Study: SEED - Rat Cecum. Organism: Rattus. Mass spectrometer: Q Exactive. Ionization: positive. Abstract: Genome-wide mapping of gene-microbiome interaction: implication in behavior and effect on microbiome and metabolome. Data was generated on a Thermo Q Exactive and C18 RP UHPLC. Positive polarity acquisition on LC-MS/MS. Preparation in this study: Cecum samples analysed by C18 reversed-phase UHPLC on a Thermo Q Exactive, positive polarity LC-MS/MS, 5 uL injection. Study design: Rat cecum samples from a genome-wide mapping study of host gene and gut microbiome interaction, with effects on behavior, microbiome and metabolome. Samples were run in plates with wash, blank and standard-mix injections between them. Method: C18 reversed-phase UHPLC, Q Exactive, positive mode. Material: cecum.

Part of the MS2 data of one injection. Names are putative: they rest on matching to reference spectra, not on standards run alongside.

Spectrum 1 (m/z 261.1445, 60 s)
mass:84.044; int:26; assignment:C4H6NO+
mass:86.096; int:100; assignment:C5H12N+
mass:130.050; int:6; assignment:C5H8NO3+
mass:132.102; int:58; assignment:C6H14NO2+
mass:146.001; int:6
mass:198.114; int:8
-> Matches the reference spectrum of gamma-Glutamylleucine. Formula C11H20N2O5, ion [M+H]+, structure C(O)(CCC(N)C(=O)O)=NC(CC(C)C)C(=O)O. No standard was run, so an isomer is possible.

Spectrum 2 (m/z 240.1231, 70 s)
mass:55.055; int:15; assignment:C4H7+
mass:83.049; int:7; assignment:C5H7O+
mass:101.060; int:19; assignment:C5H9O2+
mass:125.047; int:3
mass:140.070; int:58; assignment:C7H10NO2+
mass:240.123; int:100; assignment:C12H18NO4+ precursor
-> The ion is C12H18NO4+. (p = 0.99).
Ranked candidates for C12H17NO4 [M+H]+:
CCc1c(O)c(=O)ccn1CCCCC(=O)O (in silico) (0.17)
not listed (0.83)

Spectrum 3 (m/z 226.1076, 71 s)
mass:55.055; int:17; assignment:C4H7+
mass:59.049; int:2
mass:83.049; int:9; assignment:C5H7O+
mass:101.060; int:26; assignment:C5H9O2+
mass:126.055; int:62; assignment:C6H8NO2+
mass:158.880; int:2
mass:172.066; int:2
mass:180.101; int:10; assignment:C10H14NO2+ (CH2O2 lost)
mass:207.018; int:2
mass:226.107; int:100; assignment:C11H16NO4+ precursor
-> Likely formula C11H15NO4 ([M+H]+, ion C11H16NO4+). (p = 0.93).
Ranked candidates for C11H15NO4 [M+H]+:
5-(3-hydroxy-2-methyl-4-oxo-1-pyridinyl)pentanoic acid, Cc1c(O)c(=O)ccn1CCCCC(=O)O (0.17)
Cc1cc(O)cc(=O)n1CCCCC(=O)O (in silico) (0.06)
not listed (0.77)

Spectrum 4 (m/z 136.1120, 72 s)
mass:55.935; int:2
mass:90.948; int:2
mass:91.054; int:5; assignment:C7H7+ (C2H7N lost)
mass:117.959; int:3
mass:121.089; int:4; assignment:C8H11N+•
mass:136.112; int:100; assignment:C9H14N+ precursor
-> The ion is C9H14N+. (p = 0.97)

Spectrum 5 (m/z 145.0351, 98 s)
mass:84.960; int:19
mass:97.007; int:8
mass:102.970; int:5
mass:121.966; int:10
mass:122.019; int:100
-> Not annotated.

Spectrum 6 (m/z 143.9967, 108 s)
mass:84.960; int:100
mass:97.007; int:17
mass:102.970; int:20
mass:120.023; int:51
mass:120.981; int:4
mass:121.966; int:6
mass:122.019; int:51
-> No annotation.

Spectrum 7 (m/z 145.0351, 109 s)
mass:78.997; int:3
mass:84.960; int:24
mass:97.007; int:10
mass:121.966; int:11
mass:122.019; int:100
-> Not annotated.

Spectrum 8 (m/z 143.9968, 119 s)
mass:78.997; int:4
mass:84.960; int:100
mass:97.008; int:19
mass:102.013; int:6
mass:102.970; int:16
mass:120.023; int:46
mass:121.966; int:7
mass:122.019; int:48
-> No annotation.

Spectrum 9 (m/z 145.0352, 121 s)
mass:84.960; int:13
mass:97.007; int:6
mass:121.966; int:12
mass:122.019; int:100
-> Unknown.

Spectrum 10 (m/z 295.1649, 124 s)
mass:55.055; int:7; assignment:C4H7+
mass:77.905; int:1
mass:83.049; int:1; assignment:C5H7O+
mass:83.111; int:1
mass:94.887; int:1
mass:95.061; int:1; assignment:C5H7N2+
mass:96.045; int:1
mass:101.060; int:12; assignment:C5H9O2+
mass:133.076; int:2; assignment:C8H9N2+
mass:136.062; int:2
mass:162.960; int:1
mass:177.102; int:2; assignment:C10H13N2O+
mass:195.113; int:30; assignment:C10H15N2O2+
mass:295.164; int:100; assignment:C15H23N2O4+ precursor
-> The ion is C15H23N2O4+. (p = 1.00)

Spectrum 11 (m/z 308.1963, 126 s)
mass:62.941; int:5
mass:84.081; int:100; assignment:C5H10N+
mass:176.071; int:39; assignment:C10H10NO2+
mass:182.117; int:7; assignment:C10H16NO2+
mass:263.139; int:13; assignment:C14H19N2O3+ (C2H7N lost)
mass:308.194; int:10; assignment:C16H26N3O3+ precursor
-> The ion is C16H26N3O3+. (p = 0.98)

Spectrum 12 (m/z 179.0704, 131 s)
mass:56.965; int:6
mass:58.065; int:2
mass:91.054; int:3; assignment:C7H7+ (C3H4O3 lost)
mass:91.891; int:1
mass:119.049; int:7; assignment:C8H7O+ (C2H4O2 lost)
mass:123.044; int:29; assignment:C7H7O2+ (C3H4O lost)
mass:133.065; int:2; assignment:C9H9O+ (CH2O2 lost)
mass:134.014; int:1
mass:137.060; int:3; assignment:C8H9O2+ (C2H2O lost)
mass:151.075; int:7; assignment:C9H11O2+ (CO lost)
mass:160.028; int:2
mass:161.060; int:11; assignment:C10H9O2+ (H2O lost)
mass:179.071; int:100; assignment:C10H11O3+ precursor
-> Likely formula C10H10O3 ([M+H]+, ion C10H11O3+). (p = 0.94).
Ranked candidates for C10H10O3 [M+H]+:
5,6-dihydroxy-2-methyl-2,3-dihydroinden-1-one, CC1Cc2cc(O)c(O)cc2C1=O (0.18)
3-(3,4-dihydroxyphenyl)-2-methylprop-2-enal, CC(C=O)=Cc1ccc(O)c(O)c1 (0.04)
6,7-dihydroxy-3,4-dihydro-2H-naphthalen-1-one, O=C1CCCc2cc(O)c(O)cc21 (0.03)
not listed (0.75)

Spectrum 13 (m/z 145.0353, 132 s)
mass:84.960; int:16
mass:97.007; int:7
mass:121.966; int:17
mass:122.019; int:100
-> No confident match or formula.

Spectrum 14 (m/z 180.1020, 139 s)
mass:55.055; int:33; assignment:C4H7+
mass:56.965; int:15
mass:59.050; int:4
mass:80.050; int:100; assignment:C5H6N+
mass:83.049; int:17; assignment:C5H7O+ (C5H7NO lost)
mass:94.065; int:11; assignment:C6H8N+ (C4H6O2 lost)
mass:97.991; int:5
mass:101.060; int:58; assignment:C5H9O2+ (C5H5N lost)
mass:116.002; int:3
mass:116.972; int:7
mass:120.081; int:12; assignment:C8H10N+ (C2H4O2 lost)
mass:135.080; int:27; assignment:C9H11O+ (CH3NO lost)
mass:150.092; int:7; assignment:C9H12NO+ (CH2O lost)
mass:180.102; int:95; assignment:C10H14NO2+ precursor
-> The ion is C10H14NO2+. (p = 1.00).
Ranked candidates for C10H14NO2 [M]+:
carboxybutylpyridinium, O=C(O)CCCC[n+]1ccccc1 (0.29)
not listed (0.71)

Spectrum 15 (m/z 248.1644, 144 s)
mass:55.055; int:5; assignment:C4H7+
mass:92.057; int:4
mass:101.060; int:7; assignment:C5H9O2+
mass:148.112; int:31; assignment:C10H14N+
mass:248.165; int:100; assignment:C15H22NO2+ precursor
-> The ion is C15H22NO2+. (p = 0.99)

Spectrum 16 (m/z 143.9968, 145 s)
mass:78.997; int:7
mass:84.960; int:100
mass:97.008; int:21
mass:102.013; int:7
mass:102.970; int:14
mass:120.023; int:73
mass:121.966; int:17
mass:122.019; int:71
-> Unassigned.

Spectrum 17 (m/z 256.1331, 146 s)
mass:55.055; int:22; assignment:C4H7+
mass:101.060; int:26; assignment:C5H9O2+
mass:140.068; int:16
mass:145.075; int:4
mass:156.081; int:72; assignment:C11H10N+
mass:158.928; int:5
mass:256.133; int:100; assignment:C16H18NO2+ precursor
-> Likely formula C16H18NO2 ([M]+, ion C16H18NO2+). Likely class: Pyridines and derivatives. (p = 0.95).
Ranked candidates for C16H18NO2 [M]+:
O=C(O)CCCC[n+]1ccc(-c2ccccc2)cc1 (in silico) (0.18)
O=C(O)CCCC[n+]1cccc(-c2ccccc2)c1 (in silico) (0.03)
not listed (0.79)

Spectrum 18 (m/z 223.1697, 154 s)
mass:67.055; int:9; assignment:C5H7+
mass:69.070; int:4; assignment:C5H9+
mass:81.070; int:43; assignment:C6H9+
mass:93.070; int:10; assignment:C7H9+
mass:95.085; int:100; assignment:C7H11+
mass:96.089; int:3
mass:107.086; int:39; assignment:C8H11+
mass:109.101; int:45; assignment:C8H13+
mass:121.101; int:14; assignment:C9H13+
mass:123.117; int:29; assignment:C9H15+
mass:149.096; int:3
mass:163.148; int:30; assignment:C12H19+ (C2H4O2 lost)
mass:177.164; int:6; assignment:C13H21+ (CH2O2 lost)
mass:187.148; int:5; assignment:C14H19+ (2 H2O lost)
mass:205.158; int:18; assignment:C14H21O+ (H2O lost)
mass:223.169; int:30; assignment:C14H23O2+ precursor
-> The ion is C14H23O2+. (p = 1.00)

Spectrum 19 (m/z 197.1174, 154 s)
mass:72.938; int:4
mass:93.070; int:3; assignment:C7H9+
mass:107.085; int:100; assignment:C8H11+ (C3H6O3 lost)
mass:113.964; int:13
mass:131.974; int:4
mass:133.101; int:54; assignment:C10H13+ (CH2O2 + H2O lost)
mass:135.080; int:3; assignment:C9H11O+ (C2H6O2 lost)
mass:135.117; int:19; assignment:C10H15+ (CH2O3 lost)
mass:137.096; int:5; assignment:C9H13O+ (C2H4O2 lost)
mass:151.112; int:4; assignment:C10H15O+ (CH2O2 lost)
mass:161.096; int:19; assignment:C11H13O+ (2 H2O lost)
mass:179.106; int:32; assignment:C11H15O2+ (H2O lost)
mass:197.117; int:67; assignment:C11H17O3+ precursor
-> Tentative: Loliolide (C11H16O3, [M+H]+), CC1(C)CC(O)CC2(C)OC(=O)C=C12, or a close isomer. Belongs to Benzofurans.

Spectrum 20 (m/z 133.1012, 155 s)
mass:55.055; int:2
mass:72.937; int:1
mass:74.024; int:5
mass:79.054; int:2
mass:86.097; int:2
mass:91.054; int:13; assignment:C7H7+ (C3H6 lost)
mass:92.900; int:1
mass:93.070; int:2
mass:105.070; int:44; assignment:C8H9+ (C2H4 lost)
mass:115.963; int:1
mass:118.078; int:1
mass:131.085; int:5
mass:133.101; int:100; assignment:C10H13+ precursor
-> The ion is C10H13+. (p = 1.00)

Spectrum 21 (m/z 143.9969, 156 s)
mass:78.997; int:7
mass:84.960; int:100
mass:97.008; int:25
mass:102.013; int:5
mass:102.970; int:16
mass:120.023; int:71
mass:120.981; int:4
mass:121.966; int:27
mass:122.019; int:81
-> Not annotated.

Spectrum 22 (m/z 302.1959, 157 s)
mass:55.055; int:8; assignment:C4H7+
mass:69.042; int:2
mass:69.990; int:2
mass:70.066; int:2
mass:81.070; int:2
mass:83.050; int:3; assignment:C5H7O+
mass:84.081; int:9; assignment:C5H10N+
mass:86.097; int:2
mass:100.076; int:16; assignment:C5H10NO+
mass:101.060; int:14; assignment:C5H9O2+
mass:112.076; int:55; assignment:C6H10NO+
mass:115.009; int:2
mass:121.101; int:2; assignment:C9H13+
mass:140.070; int:49; assignment:C7H10NO2+
mass:149.096; int:4; assignment:C10H13O+
mass:166.123; int:3; assignment:C10H16NO+
mass:176.037; int:2
mass:184.133; int:19; assignment:C10H18NO2+
mass:196.939; int:2
mass:238.179; int:5; assignment:C14H24NO2+ (CH2O2 + H2O lost)
mass:254.085; int:2
mass:266.174; int:31; assignment:C15H24NO3+ (2 H2O lost)
mass:302.196; int:100; assignment:C15H28NO5+ precursor
-> Likely formula C15H27NO5 ([M+H]+, ion C15H28NO5+). (p = 0.93)
